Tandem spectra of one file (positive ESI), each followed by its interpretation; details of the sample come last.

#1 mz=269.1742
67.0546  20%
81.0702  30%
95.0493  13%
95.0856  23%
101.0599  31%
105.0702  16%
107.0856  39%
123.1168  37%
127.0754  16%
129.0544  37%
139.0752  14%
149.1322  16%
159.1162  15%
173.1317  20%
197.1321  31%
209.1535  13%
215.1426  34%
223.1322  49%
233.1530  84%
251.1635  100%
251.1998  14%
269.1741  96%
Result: Ion formula C15H25O4+; adduct and structure open. tR 569 s.
Fragment ions: 67.0546 C5H7+; 81.0702 C6H9+ (C9H16O4 lost); 95.0493 C6H7O+ (C9H18O3 lost); 95.0856 C7H11+ (C8H14O4 lost); 101.0599 C5H9O2+ (C10H16O2 lost); 105.0702 C8H9+ (C7H16O4 lost); 107.0856 C8H11+ (C7H14O4 lost); 123.1168 C9H15+ (C6H10O4 lost); 127.0754 C7H11O2+ (C8H14O2 lost); 129.0544 C6H9O3+ (C9H16O lost); 139.0752 C8H11O2+ (C7H14O2 lost); 149.1322 C11H17+ (C4H8O4 lost); 159.1162 C12H15+ (C3H10O4 lost); 173.1317 C13H17+ (C2H8O4 lost); 197.1321 C15H17+ (H8O4 lost); 209.1535 C13H21O2+ (C2H4O2 lost); 215.1426 C15H19O+ (3 H2O lost); 223.1322 C13H19O3+ (C2H6O lost); 233.1530 C15H21O2+ (2 H2O lost); 251.1635 C15H23O3+ (H2O lost); 269.1741 C15H25O4+ (precursor)

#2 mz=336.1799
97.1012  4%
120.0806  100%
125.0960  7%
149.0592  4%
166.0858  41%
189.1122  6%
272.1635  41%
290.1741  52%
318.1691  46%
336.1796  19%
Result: Level 3: related to the [M+H]+ ion of 3-hydroxynonanoyl phenylalanine, CCCCCCC(O)CC(=O)NC(Cc1ccccc1)C(=O)O, with +O -H2 (+13.9793 Da). Formula C18H25NO5, [M+H]+. The link is tentative. tR 573 s.
Fragment ions: 97.1012 C7H13+; 120.0806 C8H10N+; 125.0960 C8H13O+; 149.0592 C9H9O2+ (C9H17NO3 lost); 166.0858 C9H12NO2+ (C9H14O3 lost); 272.1635 C17H22NO2+ (CH2O2 + H2O lost); 290.1741 C17H24NO3+ (CH2O2 lost); 318.1691 C18H24NO4+ (H2O lost); 336.1796 C18H26NO5+ (precursor)

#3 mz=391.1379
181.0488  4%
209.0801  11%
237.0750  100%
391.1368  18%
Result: Likely formula C20H22O8 ([M+H]+, ion C20H23O8+). tR 561 s.
Fragment ions: 181.0488 C9H9O4+; 209.0801 C11H13O4+ (C9H10O4 lost); 237.0750 C12H13O5+ (C8H10O3 lost); 391.1368 C20H23O8+ (precursor)
Structure candidates for C20H22O8 [M+H]+, most likely first: COc1cc(C2CC(=O)Oc3cc(OC)c(OC)c(OC)c32)cc(OC)c1O 0.17; COc1cc(O)c(C(=O)CC(=O)c2cc(OC)c(OC)c(OC)c2)c(OC)c1 0.10; COc1cc(O)c(C(=O)CC(=O)c2cc(OC)c(OC)cc2OC)c(OC)c1 0.05; none of these 0.68

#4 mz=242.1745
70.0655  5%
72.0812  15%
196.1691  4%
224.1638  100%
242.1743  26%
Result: Likely formula C13H23NO3 ([M+H]+, ion C13H24NO3+). tR 540 s.
Fragment ions: 70.0655 C4H8N+ (C9H16O3 lost); 72.0812 C4H10N+ (C9H14O3 lost); 196.1691 C12H22NO+ (CH2O2 lost); 224.1638 C13H22NO2+ (H2O lost); 242.1743 C13H24NO3+ (precursor)
Structure candidates for C13H23NO3 [M+H]+, most likely first: O=C(O)CCCCCCCC(=O)N1CCCC1 (in silico) 0.20; none of these 0.80

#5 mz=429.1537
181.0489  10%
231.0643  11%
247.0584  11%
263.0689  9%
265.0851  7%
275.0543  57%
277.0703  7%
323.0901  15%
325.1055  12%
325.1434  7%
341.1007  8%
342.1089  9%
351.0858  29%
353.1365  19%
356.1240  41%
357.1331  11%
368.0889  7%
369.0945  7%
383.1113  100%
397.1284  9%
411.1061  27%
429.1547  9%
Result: Ion formula C23H25O8+; adduct and structure open. tR 544 s.
Fragment ions: 181.0489 C9H9O4+; 231.0643 C13H11O4+ (C10H14O4 lost); 263.0689 C17H11O3+ (C6H14O5 lost); 265.0851 C17H13O3+ (C6H12O5 lost); 275.0543 C14H11O6+ (C9H14O2 lost); 277.0703 C14H13O6+ (C9H12O2 lost); 323.0901 C19H15O5+ (C4H10O3 lost); 325.1434 C20H21O4+ (C3H4O4 lost); 341.1007 C19H17O6+ (C4H8O2 lost); 351.0858 C20H15O6+ (C3H10O2 lost); 356.1240 C20H20O6+•; 357.1331 C20H21O6+ (C3H4O2 lost); 383.1113 C21H19O7+ (C2H6O lost); 397.1284 C22H21O7+ (CH4O lost); 429.1547 C23H25O8+ (precursor)
Structure candidates for C23H24O8 [M+H]+, most likely first: CCOC(=O)C(=Cc1ccc(O)c(OC)c1)Oc1ccc(C=CC(=O)OC)cc1OC 0.06; CCOC(=O)C=Cc1cc(OC)c(O)c(-c2cc(C=CC(=O)OC)cc(OC)c2O)c1 (in silico) 0.04; none of these 0.90

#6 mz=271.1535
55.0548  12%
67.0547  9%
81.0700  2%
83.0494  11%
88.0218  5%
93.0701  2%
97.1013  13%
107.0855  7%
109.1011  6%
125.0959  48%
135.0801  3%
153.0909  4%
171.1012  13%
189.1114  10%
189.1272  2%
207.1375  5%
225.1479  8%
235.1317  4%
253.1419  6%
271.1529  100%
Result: Ion formula C14H23O5+; adduct and structure open. tR 546 s.
Fragment ions: 55.0548 C4H7+; 67.0547 C5H7+; 81.0700 C6H9+ (C8H14O5 lost); 83.0494 C5H7O+ (C9H16O4 lost); 93.0701 C7H9+ (C7H14O5 lost); 97.1013 C7H13+ (C7H10O5 lost); 107.0855 C8H11+ (C6H12O5 lost); 109.1011 C8H13+ (C6H10O5 lost); 125.0959 C8H13O+ (C6H10O4 lost); 135.0801 C9H11O+ (C5H12O4 lost); 153.0909 C9H13O2+ (C5H10O3 lost); 171.1012 C9H15O3+ (C5H8O2 lost); 189.1114 C9H17O4+ (C5H6O lost); 189.1272 C13H17O+ (CH6O4 lost); 207.1375 C13H19O2+ (CH2O2 + H2O lost); 225.1479 C13H21O3+ (CH2O2 lost); 235.1317 C14H19O3+ (2 H2O lost); 271.1529 C14H23O5+ (precursor)

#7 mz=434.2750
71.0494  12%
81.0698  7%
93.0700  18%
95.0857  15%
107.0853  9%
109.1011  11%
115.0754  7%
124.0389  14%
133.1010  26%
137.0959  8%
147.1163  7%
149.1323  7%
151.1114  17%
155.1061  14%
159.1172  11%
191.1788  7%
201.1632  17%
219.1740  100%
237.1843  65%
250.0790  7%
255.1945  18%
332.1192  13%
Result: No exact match. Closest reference: a known compound, CC(=O)CCC1=C(C)C(OC2OC(CO)C(O)C(O)C2O)C(O)CC1(C)C ([M+NH4]+ 406.2435), shifted by +28.0313 (+C2H4). So [M+NH4]+ of C21H36O8. The link is tentative. tR 557 s.
Fragment ions: 71.0494 C4H7O+; 81.0698 C6H9+; 93.0700 C7H9+; 95.0857 C7H11+; 107.0853 C8H11+; 109.1011 C8H13+; 133.1010 C10H13+; 137.0959 C9H13O+; 147.1163 C11H15+; 149.1323 C11H17+; 151.1114 C10H15O+; 159.1172 C12H15+; 191.1788 C14H23+; 201.1632 C15H21+; 219.1740 C15H23O+; 237.1843 C15H25O2+ (C6H15NO6 lost); 255.1945 C15H27O3+ (C6H13NO5 lost)

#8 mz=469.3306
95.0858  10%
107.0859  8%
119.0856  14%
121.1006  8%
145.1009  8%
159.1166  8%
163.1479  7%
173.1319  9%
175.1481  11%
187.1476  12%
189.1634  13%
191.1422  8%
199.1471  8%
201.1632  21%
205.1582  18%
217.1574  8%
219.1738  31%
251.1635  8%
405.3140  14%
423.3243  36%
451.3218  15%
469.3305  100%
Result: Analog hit: Asiatic Acid | CC1CCC2(C(=O)O)CCC3(C)C(=CCC4C5(C)CC(O)C(O)C(C)(CO)C5CCC43C)C2C1C | [M+H-H2O]+ | delta -2.0157 | -H2. Ion formula C30H45O4+. The formula is firmer than the structure. tR 544 s.
Fragment ions: 95.0858 C7H11+; 107.0859 C8H11+; 119.0856 C9H11+; 121.1006 C9H13+; 145.1009 C11H13+; 159.1166 C12H15+; 163.1479 C12H19+; 173.1319 C13H17+; 175.1481 C13H19+; 187.1476 C14H19+; 189.1634 C14H21+; 191.1422 C13H19O+; 199.1471 C15H19+; 201.1632 C15H21+; 205.1582 C14H21O+; 217.1574 C15H21O+; 219.1738 C15H23O+; 405.3140 C29H41O+ (CH2O2 + H2O lost); 423.3243 C29H43O2+ (CH2O2 lost); 469.3305 C30H45O4+ (precursor)

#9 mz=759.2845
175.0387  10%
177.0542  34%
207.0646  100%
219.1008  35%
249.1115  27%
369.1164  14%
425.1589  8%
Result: Likely formula C38H46O16 ([M+H]+, ion C38H47O16+). Class: Lignan glycosides. tR 537 s.
Fragment ions: 175.0387 C10H7O3+; 177.0542 C10H9O3+; 207.0646 C11H11O4+; 219.1008 C13H15O3+; 249.1115 C14H17O4+; 369.1164 C17H21O9+; 425.1589 C24H25O7+
Structure candidates for C38H46O16 [M+H]+, most likely first: COc1cc(CC2COC(c3cc(OC)c(O)c(OC)c3)C2COC2OC(COC(=O)C=Cc3cc(OC)c(O)c(OC)c3)C(O)C(O)C2O)ccc1O (in silico) 0.14; none of these 0.86

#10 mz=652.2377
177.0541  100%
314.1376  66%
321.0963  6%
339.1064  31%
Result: Ion formula C34H38NO12+; adduct and structure open. tR 547 s.
Fragment ions: 177.0541 C10H9O3+; 314.1376 C18H20NO4+; 321.0963 C16H17O7+; 339.1064 C16H19O8+

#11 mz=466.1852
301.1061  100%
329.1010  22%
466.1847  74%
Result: Tentative composition C26H28NO7+. tR 555 s.
Fragment ions: 301.1061 C17H17O5+ (C9H11NO2 lost); 329.1010 C18H17O6+ (C8H11NO lost); 466.1847 C26H28NO7+ (precursor)

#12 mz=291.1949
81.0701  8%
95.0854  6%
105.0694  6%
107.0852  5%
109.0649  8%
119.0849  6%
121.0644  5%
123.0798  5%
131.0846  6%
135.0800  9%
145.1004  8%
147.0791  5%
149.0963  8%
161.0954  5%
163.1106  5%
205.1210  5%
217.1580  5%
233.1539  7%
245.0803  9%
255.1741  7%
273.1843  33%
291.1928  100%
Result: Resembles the [M+H-2H2O]+ spectrum of Dihydroartemisinin (CC1CCC2C(C)C(O)OC3OC4(C)CCC1C32OO4, m/z 249.1485); the precursor differs by +C3H6. That gives C18H27O3+. The formula is firmer than the structure. tR 556 s.
Fragment ions: 81.0701 C6H9+; 95.0854 C7H11+ (C11H16O3 lost); 105.0694 C8H9+ (C10H18O3 lost); 107.0852 C8H11+ (C10H16O3 lost); 109.0649 C7H9O+ (C11H18O2 lost); 119.0849 C9H11+ (C9H16O3 lost); 121.0644 C8H9O+ (C10H18O2 lost); 123.0798 C8H11O+ (C10H16O2 lost); 131.0846 C10H11+ (C8H16O3 lost); 135.0800 C9H11O+ (C9H16O2 lost); 145.1004 C11H13+ (C7H14O3 lost); 149.0963 C10H13O+ (C8H14O2 lost); 161.0954 C11H13O+ (C7H14O2 lost); 163.1106 C11H15O+ (C7H12O2 lost); 217.1580 C15H21O+ (C3H6O2 lost); 233.1539 C15H21O2+ (C3H6O lost); 255.1741 C18H23O+ (2 H2O lost); 273.1843 C18H25O2+ (H2O lost); 291.1928 C18H27O3+ (precursor)

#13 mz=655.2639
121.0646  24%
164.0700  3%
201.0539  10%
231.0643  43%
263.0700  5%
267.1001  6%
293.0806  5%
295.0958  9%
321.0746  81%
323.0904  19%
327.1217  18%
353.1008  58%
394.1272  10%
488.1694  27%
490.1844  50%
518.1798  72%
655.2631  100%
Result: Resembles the [M+H]+ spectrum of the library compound (COc1cc(C2c3c(cc(OC)c(O)c3OC)C=C(C(=O)NCCc3ccc(O)cc3)C2C(=O)NCCc2ccc(O)cc2)cc(OC)c1O, m/z 685.2756); the precursor differs by -CH2O. That gives C37H38N2O9 ([M+H]+). Treat the relationship as a lead only. tR 559 s.
Fragment ions: 121.0646 C8H9O+; 164.0700 C9H10NO2+; 201.0539 C12H9O3+; 231.0643 C13H11O4+; 263.0700 C17H11O3+; 293.0806 C18H13O4+; 295.0958 C18H15O4+; 321.0746 C19H13O5+; 323.0904 C19H15O5+; 327.1217 C19H19O5+; 353.1008 C20H17O6+; 394.1272 C22H20NO6+; 490.1844 C28H28NO7+ (C9H11NO2 lost); 518.1798 C29H28NO8+ (C8H11NO lost); 655.2631 C37H39N2O9+ (precursor)

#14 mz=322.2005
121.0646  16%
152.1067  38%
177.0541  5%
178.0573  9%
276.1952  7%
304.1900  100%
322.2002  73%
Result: Likely formula C18H27NO4 ([M+H]+, ion C18H28NO4+). Class: Fatty Acyls. tR 578 s.
Fragment ions: 121.0646 C8H9O+; 152.1067 C9H14NO+ (C9H14O3 lost); 177.0541 C10H9O3+ (C8H19NO lost); 276.1952 C17H26NO2+ (CH2O2 lost); 304.1900 C18H26NO3+ (H2O lost); 322.2002 C18H28NO4+ (precursor)
Structure candidates for C18H27NO4 [M+H]+, most likely first: CN(CCc1ccc(O)cc1)C(=O)CCCCCCCC(=O)O (in silico) 0.11; CN(CCc1ccccc1O)C(=O)CCCCCCCC(=O)O (in silico) 0.06; COc1ccc(CCNC(=O)CCCCCCCC(=O)O)cc1 (in silico) 0.03; none of these 0.80

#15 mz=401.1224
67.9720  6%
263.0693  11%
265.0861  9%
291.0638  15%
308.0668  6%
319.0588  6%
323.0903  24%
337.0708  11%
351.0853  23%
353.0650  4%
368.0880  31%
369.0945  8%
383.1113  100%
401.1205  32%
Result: Likely formula C21H20O8 ([M+H]+, ion C21H21O8+). tR 536 s.
Fragment ions: 263.0693 C17H11O3+ (C4H10O5 lost); 265.0861 C17H13O3+ (C4H8O5 lost); 319.0588 C19H11O5+ (C2H10O3 lost); 323.0903 C19H15O5+ (C2H6O3 lost); 337.0708 C19H13O6+ (C2H8O2 lost); 351.0853 C20H15O6+ (CH6O2 lost); 353.0650 C19H13O7+ (C2H8O lost); 368.0880 C20H16O7+•; 383.1113 C21H19O7+ (H2O lost); 401.1205 C21H21O8+ (precursor)
Structure candidates for C21H20O8 [M+H]+, most likely first: COc1cc(C=CC(=O)O)cc(-c2cc(C=CC(=O)O)cc(OC)c2OC)c1O 0.30; COC(=O)C(=Cc1ccc(O)c(OC)c1)C(=Cc1ccc(O)c(OC)c1)C(=O)O 0.13; COC(=O)C1C(=Cc2ccc(O)c(OC)c2)C(=O)OC1c1ccc(O)c(OC)c1 0.07; none of these 0.50

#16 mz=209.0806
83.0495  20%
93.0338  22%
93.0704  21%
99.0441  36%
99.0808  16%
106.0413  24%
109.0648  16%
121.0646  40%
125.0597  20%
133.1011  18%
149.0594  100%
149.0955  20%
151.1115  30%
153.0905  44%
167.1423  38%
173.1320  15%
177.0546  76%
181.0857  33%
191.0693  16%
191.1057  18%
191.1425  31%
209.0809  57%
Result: Ion formula C11H13O4+; adduct and structure open. tR 558 s.
Fragment ions: 83.0495 C5H7O+ (C6H6O3 lost); 93.0338 C6H5O+ (C5H8O3 lost); 93.0704 C7H9+ (C4H4O4 lost); 99.0441 C5H7O2+ (C6H6O2 lost); 106.0413 C7H6O+•; 109.0648 C7H9O+ (C4H4O3 lost); 121.0646 C8H9O+ (C3H4O3 lost); 125.0597 C7H9O2+ (C4H4O2 lost); 149.0594 C9H9O2+ (C2H4O2 lost); 153.0905 C9H13O2+ (C2O2 lost); 177.0546 C10H9O3+ (CH4O lost); 181.0857 C10H13O3+ (CO lost); 191.0693 C11H11O3+ (H2O lost); 209.0809 C11H13O4+ (precursor)

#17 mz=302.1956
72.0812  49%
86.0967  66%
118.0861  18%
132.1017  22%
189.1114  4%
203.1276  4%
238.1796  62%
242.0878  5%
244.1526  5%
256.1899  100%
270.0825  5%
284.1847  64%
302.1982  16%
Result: Likely formula C15H27NO5 ([M+H]+, ion C15H28NO5+). tR 559 s.
Fragment ions: 72.0812 C4H10N+; 86.0967 C5H12N+; 118.0861 C5H12NO2+ (C10H16O3 lost); 132.1017 C6H14NO2+ (C9H14O3 lost); 189.1114 C9H17O4+ (C6H11NO lost); 203.1276 C10H19O4+ (C5H9NO lost); 238.1796 C14H24NO2+ (CH2O2 + H2O lost); 256.1899 C14H26NO3+ (CH2O2 lost); 284.1847 C15H26NO4+ (H2O lost); 302.1982 C15H28NO5+ (precursor)
Structure candidates for C15H27NO5 [M+H]+, most likely first: CC(C)C(NC(=O)CCCCCCCCC(=O)O)C(=O)O (in silico) 0.14; none of these 0.86

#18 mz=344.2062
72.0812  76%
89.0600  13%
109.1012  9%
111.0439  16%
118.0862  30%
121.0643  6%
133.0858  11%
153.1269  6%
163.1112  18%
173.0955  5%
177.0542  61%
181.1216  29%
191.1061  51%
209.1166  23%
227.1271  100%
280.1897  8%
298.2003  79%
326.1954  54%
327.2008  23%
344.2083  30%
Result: Likely formula C17H29NO6 ([M+H]+, ion C17H30NO6+). Class: Carboxylic acids and derivatives. tR 548 s.
Fragment ions: 72.0812 C4H10N+; 89.0600 C4H9O2+; 109.1012 C8H13+; 111.0439 C6H7O2+; 118.0862 C5H12NO2+; 121.0643 C8H9O+; 133.0858 C6H13O3+; 153.1269 C10H17O+ (C7H13NO5 lost); 163.1112 C11H15O+ (C6H15NO5 lost); 173.0955 C12H13O+ (C5H17NO5 lost); 177.0542 C10H9O3+ (C7H21NO3 lost); 181.1216 C11H17O2+ (C6H13NO4 lost); 209.1166 C12H17O3+ (C5H13NO3 lost); 227.1271 C12H19O4+ (C5H11NO2 lost); 280.1897 C16H26NO3+ (CH2O2 + H2O lost); 298.2003 C16H28NO4+ (CH2O2 lost); 326.1954 C17H28NO5+ (H2O lost); 344.2083 C17H30NO6+ (precursor)
Structure candidates for C17H29NO6 [M+H]+, most likely first: CC(C)C(NC(=O)CCC(=O)CCCCCCCC(=O)O)C(=O)O (in silico) 0.07; CC(C)C(NC(=O)CCCCCCCC(=O)CCC(=O)O)C(=O)O (in silico) 0.03; none of these 0.90

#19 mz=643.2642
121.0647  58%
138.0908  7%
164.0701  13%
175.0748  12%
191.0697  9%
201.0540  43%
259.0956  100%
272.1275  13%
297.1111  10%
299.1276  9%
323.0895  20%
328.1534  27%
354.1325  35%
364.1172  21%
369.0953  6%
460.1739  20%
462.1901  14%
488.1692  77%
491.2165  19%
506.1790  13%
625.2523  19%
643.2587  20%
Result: Likely formula C36H38N2O9 ([M+H]+, ion C36H39N2O9+). tR 552 s.
Fragment ions: 121.0647 C8H9O+; 138.0908 C8H12NO+; 164.0701 C9H10NO2+; 175.0748 C11H11O2+; 191.0697 C11H11O3+; 201.0540 C12H9O3+; 259.0956 C15H15O4+; 272.1275 C16H18NO3+; 297.1111 C18H17O4+; 299.1276 C18H19O4+; 328.1534 C19H22NO4+; 354.1325 C20H20NO5+; 364.1172 C21H18NO5+; 369.0953 C20H17O7+; 460.1739 C27H26NO6+ (C9H13NO3 lost); 462.1901 C27H28NO6+ (C9H11NO3 lost); 488.1692 C28H26NO7+ (C8H13NO2 lost); 491.2165 C28H31N2O6+ (C8H8O3 lost); 506.1790 C28H28NO8+ (C8H11NO lost); 625.2523 C36H37N2O8+ (H2O lost); 643.2587 C36H39N2O9+ (precursor)

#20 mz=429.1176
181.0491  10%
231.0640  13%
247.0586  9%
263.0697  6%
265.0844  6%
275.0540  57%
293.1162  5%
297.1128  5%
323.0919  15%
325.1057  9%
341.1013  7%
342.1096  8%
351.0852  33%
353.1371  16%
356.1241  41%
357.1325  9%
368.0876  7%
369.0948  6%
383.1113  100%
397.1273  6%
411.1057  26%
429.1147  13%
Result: Ion formula C22H21O9+; adduct and structure open. tR 544 s.
Fragment ions: 181.0491 C9H9O4+; 231.0640 C13H11O4+ (C9H10O5 lost); 263.0697 C17H11O3+ (C5H10O6 lost); 275.0540 C14H11O6+ (C8H10O3 lost); 293.1162 C19H17O3+ (C3H4O6 lost); 323.0919 C19H15O5+ (C3H6O4 lost); 325.1057 C19H17O5+ (C3H4O4 lost); 341.1013 C19H17O6+ (C3H4O3 lost); 351.0852 C20H15O6+ (C2H6O3 lost); 356.1241 C20H20O6+•; 357.1325 C20H21O6+ (C2O3 lost); 383.1113 C21H19O7+ (CH2O2 lost); 411.1057 C22H19O8+ (H2O lost); 429.1147 C22H21O9+ (precursor)

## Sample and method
Sample origin: Solanum cladotrichum
Instrument: Q Exactive Plus
Preparation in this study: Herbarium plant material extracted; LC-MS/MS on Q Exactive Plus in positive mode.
Material: herbarium plant specimen
Method: positive mode, Q Exactive Plus
Dataset: RFA Herbarium Solanum samples 2018
Tags: Solanum, Herbarium
